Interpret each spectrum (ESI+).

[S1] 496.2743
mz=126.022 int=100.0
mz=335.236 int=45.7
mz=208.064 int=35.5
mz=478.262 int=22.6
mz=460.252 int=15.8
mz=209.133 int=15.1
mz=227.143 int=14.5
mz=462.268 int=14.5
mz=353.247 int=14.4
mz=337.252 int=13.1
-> Composition C26H42NO6S+; not identified further. (p = 1.00). Eluted at 3.0 min.
Peaks:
126.022: C2H8NO3S+
208.064: C7H14NO4S+
209.133: C16H17+
227.143: C16H19O+
335.236: C24H31O+ (C2H11NO5S lost)
337.252: C24H33O+ (C2H9NO5S lost)
353.247: C24H33O2+ (C2H9NO4S lost)
460.252: C26H38NO4S+ (2 H2O lost)
478.262: C26H40NO5S+ (H2O lost)

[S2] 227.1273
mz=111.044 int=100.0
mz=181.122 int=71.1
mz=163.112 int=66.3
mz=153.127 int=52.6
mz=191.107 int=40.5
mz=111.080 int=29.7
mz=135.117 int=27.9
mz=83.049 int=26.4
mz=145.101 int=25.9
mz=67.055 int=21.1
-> Composition C12H19O4+; not identified further. May be an in-source fragment. (p = 1.00). Eluted at 3.1 min.
Peaks:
67.055: C5H7+ (C7H12O4 lost)
83.049: C5H7O+ (C7H12O3 lost)
111.044: C6H7O2+ (C6H12O2 lost)
111.080: C7H11O+ (C5H8O3 lost)
135.117: C10H15+ (C2H4O4 lost)
145.101: C11H13+ (CH6O4 lost)
153.127: C10H17O+ (C2H2O3 lost)
163.112: C11H15O+ (CH2O2 + H2O lost)
181.122: C11H17O2+ (CH2O2 lost)
191.107: C12H15O2+ (2 H2O lost)

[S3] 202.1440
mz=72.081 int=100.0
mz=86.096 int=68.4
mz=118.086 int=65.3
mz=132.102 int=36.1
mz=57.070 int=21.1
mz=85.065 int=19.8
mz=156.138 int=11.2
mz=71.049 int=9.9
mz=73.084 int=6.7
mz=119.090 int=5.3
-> Ion C10H20NO3+, likely [M+H]+ of C10H19NO3; structure open. (p = 0.99). Eluted at 3.0 min.
Peaks:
57.070: C4H9+ (C6H11NO3 lost)
71.049: C4H7O+ (C6H13NO2 lost)
72.081: C4H10N+ (C6H10O3 lost)
85.065: C5H9O+ (C5H11NO2 lost)
86.096: C5H12N+ (C5H8O3 lost)
118.086: C5H12NO2+ (C5H8O lost)
132.102: C6H14NO2+ (C4H6O lost)
156.138: C9H18NO+ (CH2O2 lost)

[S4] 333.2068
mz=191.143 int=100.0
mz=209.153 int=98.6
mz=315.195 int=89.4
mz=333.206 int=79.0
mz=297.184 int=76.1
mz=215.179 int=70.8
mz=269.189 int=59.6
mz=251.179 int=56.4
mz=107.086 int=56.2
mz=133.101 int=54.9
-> Composition C20H29O4+; not identified further. (p = 1.00). Eluted at 3.0 min.
Peaks:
107.086: C8H11+
133.101: C10H13+
191.143: C13H19O+ (C7H10O3 lost)
209.153: C13H21O2+ (C7H8O2 lost)
215.179: C16H23+ (C4H6O4 lost)
251.179: C19H23+ (CH6O4 lost)
269.189: C19H25O+ (CH2O2 + H2O lost)
297.184: C20H25O2+ (2 H2O lost)
315.195: C20H27O3+ (H2O lost)
333.206: C20H29O4+ (precursor)

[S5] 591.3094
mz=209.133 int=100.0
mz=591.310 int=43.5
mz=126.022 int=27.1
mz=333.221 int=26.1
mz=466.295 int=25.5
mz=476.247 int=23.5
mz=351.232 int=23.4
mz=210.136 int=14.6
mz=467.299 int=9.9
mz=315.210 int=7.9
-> Composition C31H47N2O7S+; not identified further. (p = 0.92). Eluted at 3.0 min.
Peaks:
126.022: C2H8NO3S+
466.295: C29H40NO4+ (C2H7NO3S lost)
591.310: C31H47N2O7S+ (precursor)

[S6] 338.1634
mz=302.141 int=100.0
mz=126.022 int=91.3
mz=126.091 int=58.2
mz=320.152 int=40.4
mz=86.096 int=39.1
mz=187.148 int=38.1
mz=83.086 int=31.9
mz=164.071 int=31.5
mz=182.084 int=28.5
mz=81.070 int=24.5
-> Ion C14H28NO6S+, likely [M+H]+ of C14H27NO6S; structure open. (p = 0.91). Eluted at 3.1 min.
Peaks:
81.070: C6H9+
83.086: C6H11+
86.096: C5H12N+
126.022: C2H8NO3S+
126.091: C7H12NO+
164.071: C9H10NO2+ (C5H18O4S lost)
182.084: C6H16NO3S+ (C8H12O3 lost)
302.141: C14H24NO4S+ (2 H2O lost)
320.152: C14H26NO5S+ (H2O lost)
Chance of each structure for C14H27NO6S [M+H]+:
O=C(O)CCCCCCCCCCC(=O)NCCS(=O)(=O)O (in silico) (18%)
none of these (82%)

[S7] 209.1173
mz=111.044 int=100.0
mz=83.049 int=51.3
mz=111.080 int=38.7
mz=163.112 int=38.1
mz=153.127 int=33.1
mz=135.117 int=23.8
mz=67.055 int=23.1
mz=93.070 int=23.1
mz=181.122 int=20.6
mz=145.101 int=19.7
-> Composition C12H17O3+; not identified further. May be an in-source fragment. (p = 1.00). Eluted at 3.1 min.
Peaks:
67.055: C5H7+ (C7H10O3 lost)
83.049: C5H7O+ (C7H10O2 lost)
93.070: C7H9+ (C5H8O3 lost)
111.044: C6H7O2+ (C6H10O lost)
111.080: C7H11O+ (C5H6O2 lost)
135.117: C10H15+ (C2H2O3 lost)
145.101: C11H13+ (CH2O2 + H2O lost)
153.127: C10H17O+ (C2O2 lost)
163.112: C11H15O+ (CH2O2 lost)
181.122: C11H17O2+ (CO lost)

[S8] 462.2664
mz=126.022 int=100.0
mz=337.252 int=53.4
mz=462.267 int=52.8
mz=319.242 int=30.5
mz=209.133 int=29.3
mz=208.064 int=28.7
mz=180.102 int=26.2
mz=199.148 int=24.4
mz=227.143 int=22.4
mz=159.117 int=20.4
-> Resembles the [M+H-2H2O]+ spectrum of Taurocholic acid (CC(CCC(=O)NCCS(=O)(=O)O)C1CCC2C3C(O)CC4CC(O)CCC4(C)C3CC(O)C12C, m/z 480.2778); the precursor differs by -H2O. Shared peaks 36, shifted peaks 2. That gives C26H40NO4S+. The formula is firmer than the structure. Eluted at 3.0 min.
Peaks:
126.022: C2H8NO3S+
159.117: C12H15+
199.148: C15H19+
208.064: C7H14NO4S+
209.133: C16H17+
319.242: C24H31+ (C2H9NO4S lost)
337.252: C24H33O+ (C2H7NO3S lost)
462.267: C26H40NO4S+ (precursor)

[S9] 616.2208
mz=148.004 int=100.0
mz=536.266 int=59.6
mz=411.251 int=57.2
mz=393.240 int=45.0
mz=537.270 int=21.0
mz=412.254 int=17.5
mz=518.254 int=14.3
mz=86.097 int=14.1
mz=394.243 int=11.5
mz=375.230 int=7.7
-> Ion C26H43NNaO10S2+, likely [M+Na]+ of C26H43NO10S2; structure open. Class: Steroids and steroid derivatives. (p = 0.97). Eluted at 3.0 min.
Peaks:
86.097: C5H12N+
411.251: C24H36NaO4+
518.254: C26H41NNaO6S+ (H2O4S lost)
536.266: C26H43NNaO7S+ (SO3 lost)
Chance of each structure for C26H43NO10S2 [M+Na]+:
CC(CCC(=O)NCCS(=O)(=O)O)C1CCC2C3C(=O)CC4CC(OS(=O)(=O)O)CCC4(C)C3CC(O)C12C (in silico) (7%)
CC(CCC(=O)NCCS(=O)(=O)O)C1CCC2C3C(OS(=O)(=O)O)CC4CC(=O)CCC4(C)C3CC(O)C12C (in silico) (4%)
none of these (89%)

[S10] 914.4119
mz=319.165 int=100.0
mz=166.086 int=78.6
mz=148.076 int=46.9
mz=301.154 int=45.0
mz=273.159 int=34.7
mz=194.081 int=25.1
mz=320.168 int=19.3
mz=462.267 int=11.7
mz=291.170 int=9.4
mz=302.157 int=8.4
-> No annotation. Eluted at 3.1 min.

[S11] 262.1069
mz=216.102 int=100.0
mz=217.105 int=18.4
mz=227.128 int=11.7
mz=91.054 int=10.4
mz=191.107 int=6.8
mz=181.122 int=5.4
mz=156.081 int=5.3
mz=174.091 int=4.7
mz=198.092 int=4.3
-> Ion C14H16NO4+, likely [M+H]+ of C14H15NO4; structure open. (p = 0.97). Eluted at 3.1 min.
Peaks:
91.054: C7H7+ (C7H9NO4 lost)
156.081: C11H10N+ (C3H6O4 lost)
174.091: C11H12NO+ (C3H4O3 lost)
191.107: C12H15O2+ (C2HNO2 lost)
198.092: C13H12NO+ (CH2O2 + H2O lost)
216.102: C13H14NO2+ (CH2O2 lost)

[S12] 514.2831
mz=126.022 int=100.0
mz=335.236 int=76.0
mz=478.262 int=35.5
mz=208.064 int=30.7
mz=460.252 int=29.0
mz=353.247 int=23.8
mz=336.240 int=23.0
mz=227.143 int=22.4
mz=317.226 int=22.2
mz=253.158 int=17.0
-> Composition C26H44NO7S+; not identified further. (p = 1.00). Eluted at 3.0 min.
Peaks:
126.022: C2H8NO3S+
208.064: C7H14NO4S+
227.143: C16H19O+
253.158: C18H21O+
317.226: C24H29+ (C2H15NO7S lost)
335.236: C24H31O+ (C2H13NO6S lost)
353.247: C24H33O2+ (C2H11NO5S lost)
460.252: C26H38NO4S+ (3 H2O lost)
478.262: C26H40NO5S+ (2 H2O lost)

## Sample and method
Species: Mus musculus
MS platform: Q-Exactive
Preparation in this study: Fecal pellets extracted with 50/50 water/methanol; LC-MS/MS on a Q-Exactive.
Cage: 9
Material: feces
Medium: high-fat diet
Genotype: LDLR knockout
Treatment: intermittent hypoxia (IHH)
Dose: 4 weeks
Latitude and longitude as deposited: 32.84 N, 117.26 W
Extract: 50/50 water/methanol
Setting: In chamber
Time: collection 2
Study: Mouse Fecal Metabolites
Tags: Mouse, Fecal, Feces
